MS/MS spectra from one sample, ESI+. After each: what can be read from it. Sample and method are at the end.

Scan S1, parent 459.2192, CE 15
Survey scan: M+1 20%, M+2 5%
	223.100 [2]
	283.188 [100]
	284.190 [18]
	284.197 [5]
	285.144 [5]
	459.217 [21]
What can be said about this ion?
Ion C20H36NaO10+, likely [M+Na]+ of C20H36O10; structure open. Likely class: Fatty Acyls. Elutes at 407 s.
Peak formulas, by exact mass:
  459.217 = precursor
  283.188 = C14H28NaO4+

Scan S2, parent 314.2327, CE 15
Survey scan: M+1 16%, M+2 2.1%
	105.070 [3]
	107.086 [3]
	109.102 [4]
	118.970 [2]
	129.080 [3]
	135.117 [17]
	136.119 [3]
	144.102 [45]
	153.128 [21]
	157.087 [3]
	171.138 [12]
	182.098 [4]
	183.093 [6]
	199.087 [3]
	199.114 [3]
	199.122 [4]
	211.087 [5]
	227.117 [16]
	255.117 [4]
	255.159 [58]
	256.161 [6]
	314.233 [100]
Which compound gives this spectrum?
The ion is C17H32NO4+. Likely class: Fatty Acyls. Elutes at 409 s.
Peak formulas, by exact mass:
  314.233 = precursor
  255.159 = C14H23O4+
  171.138 = C10H19O2+
  157.087 = C8H13O3+
  153.128 = C10H17O+
  144.102 = C7H14NO2+
  135.117 = C10H15+
  109.102 = C8H13+
  107.086 = C8H11+
  105.070 = C8H9+

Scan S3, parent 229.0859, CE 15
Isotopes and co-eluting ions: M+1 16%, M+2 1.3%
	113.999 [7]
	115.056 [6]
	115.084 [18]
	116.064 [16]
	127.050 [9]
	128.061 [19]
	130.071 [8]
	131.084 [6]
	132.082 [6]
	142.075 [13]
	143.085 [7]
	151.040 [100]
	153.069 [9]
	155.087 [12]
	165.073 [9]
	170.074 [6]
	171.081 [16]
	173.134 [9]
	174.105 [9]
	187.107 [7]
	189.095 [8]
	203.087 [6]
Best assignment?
The ion is C14H13O3+. Elutes at 361 s.
Chance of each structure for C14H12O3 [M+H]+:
  oxybenzone, COc1ccc(C(=O)c2ccccc2)c(O)c1, p=0.19
  4,4',6-Trimethylangelicin, Cc1cc(=O)oc2c1cc(C)c1occ(C)c12, p=0.05
  none of these, p=0.76
Peak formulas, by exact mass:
  171.081 = C12H11O+
  155.087 = C12H11+
  153.069 = C12H9+
  151.040 = C8H7O3+
  143.085 = C11H11+
  131.084 = C10H11+

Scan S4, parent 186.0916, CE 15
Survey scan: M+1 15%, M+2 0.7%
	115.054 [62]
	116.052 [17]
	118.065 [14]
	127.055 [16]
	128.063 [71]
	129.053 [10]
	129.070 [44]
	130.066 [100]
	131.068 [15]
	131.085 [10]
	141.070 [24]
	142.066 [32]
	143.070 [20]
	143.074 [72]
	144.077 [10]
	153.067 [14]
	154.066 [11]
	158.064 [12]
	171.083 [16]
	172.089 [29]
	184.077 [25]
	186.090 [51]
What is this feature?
Best ion formula, uncertain: C12H12NO+. Elutes at 199 s.
Peak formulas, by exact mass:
  186.090 = precursor
  154.066 = C11H8N+
  142.066 = C10H8N+
  141.070 = C11H9+
  131.085 = C10H11+
  130.066 = C9H8N+
  129.070 = C10H9+
  127.055 = C10H7+
  118.065 = C8H8N+
  115.054 = C9H7+

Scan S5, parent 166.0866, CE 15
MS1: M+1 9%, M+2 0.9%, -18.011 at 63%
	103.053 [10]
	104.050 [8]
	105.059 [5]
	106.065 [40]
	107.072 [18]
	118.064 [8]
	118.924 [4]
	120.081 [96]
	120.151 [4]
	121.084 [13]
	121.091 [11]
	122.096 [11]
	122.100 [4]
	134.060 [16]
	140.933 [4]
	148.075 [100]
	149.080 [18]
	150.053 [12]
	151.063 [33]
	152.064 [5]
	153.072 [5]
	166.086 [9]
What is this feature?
The ion is C9H12NO2+. Elutes at 195 s.
Peak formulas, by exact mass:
  166.086 = precursor
  148.075 = C9H10NO+
  134.060 = C8H8NO+
  122.096 = C8H12N+
  120.081 = C8H10N+
  118.064 = C8H8N+
  106.065 = C7H8N+
  104.050 = C7H6N+
  103.053 = C8H7+

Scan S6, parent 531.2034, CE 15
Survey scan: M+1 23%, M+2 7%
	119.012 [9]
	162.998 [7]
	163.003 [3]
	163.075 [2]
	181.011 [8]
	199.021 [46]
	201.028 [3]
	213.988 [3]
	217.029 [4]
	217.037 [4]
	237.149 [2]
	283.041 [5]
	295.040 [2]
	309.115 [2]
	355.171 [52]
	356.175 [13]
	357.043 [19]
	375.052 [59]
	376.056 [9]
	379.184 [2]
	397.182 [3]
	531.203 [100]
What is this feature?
Ion C22H36NaO13+, likely [M+Na]+ of C22H36O13; structure open. Elutes at 369 s.
Peak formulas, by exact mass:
  531.203 = precursor
  397.182 = C18H30NaO8+
  375.052 = C12H16NaO12+
  357.043 = C12H14NaO11+
  355.171 = C16H28NaO7+
  199.021 = C6H8NaO6+
  181.011 = C6H6NaO5+

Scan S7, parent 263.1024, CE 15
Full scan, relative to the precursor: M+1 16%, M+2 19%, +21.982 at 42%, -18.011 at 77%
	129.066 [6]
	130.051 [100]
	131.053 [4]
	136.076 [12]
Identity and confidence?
The ion is C13H15N2O4+. Likely class: Carboxylic acids and derivatives. Elutes at 139 s.
Peak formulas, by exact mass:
  136.076 = C8H10NO+
  130.051 = C5H8NO3+
  129.066 = C5H9N2O2+

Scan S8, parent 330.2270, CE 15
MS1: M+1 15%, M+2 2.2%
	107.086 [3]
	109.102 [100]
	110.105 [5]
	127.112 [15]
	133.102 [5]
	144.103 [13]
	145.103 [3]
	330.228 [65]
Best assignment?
The ion is C17H32NO5+. Elutes at 365 s.
Peak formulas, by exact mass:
  330.228 = precursor
  144.103 = C7H14NO2+
  133.102 = C10H13+
  127.112 = C8H15O+
  109.102 = C8H13+

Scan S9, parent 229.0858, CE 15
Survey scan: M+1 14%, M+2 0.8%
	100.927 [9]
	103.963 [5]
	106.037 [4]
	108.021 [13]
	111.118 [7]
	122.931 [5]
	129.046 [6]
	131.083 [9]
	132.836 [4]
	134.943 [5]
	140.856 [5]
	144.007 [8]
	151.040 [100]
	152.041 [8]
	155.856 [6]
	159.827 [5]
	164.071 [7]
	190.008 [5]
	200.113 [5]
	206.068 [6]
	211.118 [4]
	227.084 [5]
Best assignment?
The ion is C14H13O3+. Elutes at 490 s.
Chance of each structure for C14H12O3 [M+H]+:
  oxybenzone, COc1ccc(C(=O)c2ccccc2)c(O)c1, p=0.32
  none of these, p=0.68
Peak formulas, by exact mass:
  151.040 = C8H7O3+

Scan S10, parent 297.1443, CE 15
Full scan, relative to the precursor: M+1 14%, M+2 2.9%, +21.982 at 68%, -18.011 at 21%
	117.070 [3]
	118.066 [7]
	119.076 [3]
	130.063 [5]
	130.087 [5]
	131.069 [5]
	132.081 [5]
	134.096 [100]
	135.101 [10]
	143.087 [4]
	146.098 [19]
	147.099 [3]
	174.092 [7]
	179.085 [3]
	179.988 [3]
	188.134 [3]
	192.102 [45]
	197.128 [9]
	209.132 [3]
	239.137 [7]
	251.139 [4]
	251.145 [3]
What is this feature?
Best ion formula, uncertain: C14H21N2O5+. Elutes at 167 s.
Peak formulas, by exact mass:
  251.139 = C13H19N2O3+
  239.137 = C12H19N2O3+
  197.128 = C10H17N2O2+
  192.102 = C11H14NO2+
  174.092 = C11H12NO+
  143.087 = C11H11+
  134.096 = C9H12N+
  132.081 = C9H10N+
  130.087 = C6H12NO2+
  118.066 = C8H8N+

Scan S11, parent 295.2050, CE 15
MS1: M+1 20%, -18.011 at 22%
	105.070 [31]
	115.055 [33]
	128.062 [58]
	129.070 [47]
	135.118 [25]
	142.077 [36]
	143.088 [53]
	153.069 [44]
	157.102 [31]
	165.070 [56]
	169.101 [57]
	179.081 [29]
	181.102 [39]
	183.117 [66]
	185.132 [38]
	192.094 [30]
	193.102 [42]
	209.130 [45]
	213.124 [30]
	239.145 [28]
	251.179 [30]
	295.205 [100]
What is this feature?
The ion is C21H27O+. Another ion of the same compound would help confirm this. Elutes at 360 s.
Peak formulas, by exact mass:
  295.205 = precursor
  251.179 = C19H23+
  239.145 = C17H19O+
  193.102 = C15H13+
  185.132 = C14H17+
  183.117 = C14H15+
  181.102 = C14H13+
  169.101 = C13H13+
  165.070 = C13H9+
  157.102 = C12H13+
  153.069 = C12H9+
  135.118 = C10H15+
  129.070 = C10H9+
  115.055 = C9H7+
  105.070 = C8H9+

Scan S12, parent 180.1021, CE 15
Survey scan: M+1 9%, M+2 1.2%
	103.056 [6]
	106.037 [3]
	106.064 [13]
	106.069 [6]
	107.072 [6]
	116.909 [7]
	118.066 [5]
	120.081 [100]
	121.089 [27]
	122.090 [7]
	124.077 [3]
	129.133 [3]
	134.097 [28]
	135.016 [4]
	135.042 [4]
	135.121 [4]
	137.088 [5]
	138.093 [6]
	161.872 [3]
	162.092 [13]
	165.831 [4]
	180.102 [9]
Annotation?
The ion is C10H14NO2+. Elutes at 300 s.
Peak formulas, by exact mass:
  180.102 = precursor
  162.092 = C10H12NO+
  138.093 = C8H12NO+
  134.097 = C9H12N+
  120.081 = C8H10N+
  118.066 = C8H8N+
  106.064 = C7H8N+
  103.056 = C8H7+

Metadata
Acquired on: Waters SYNAPT G2-S
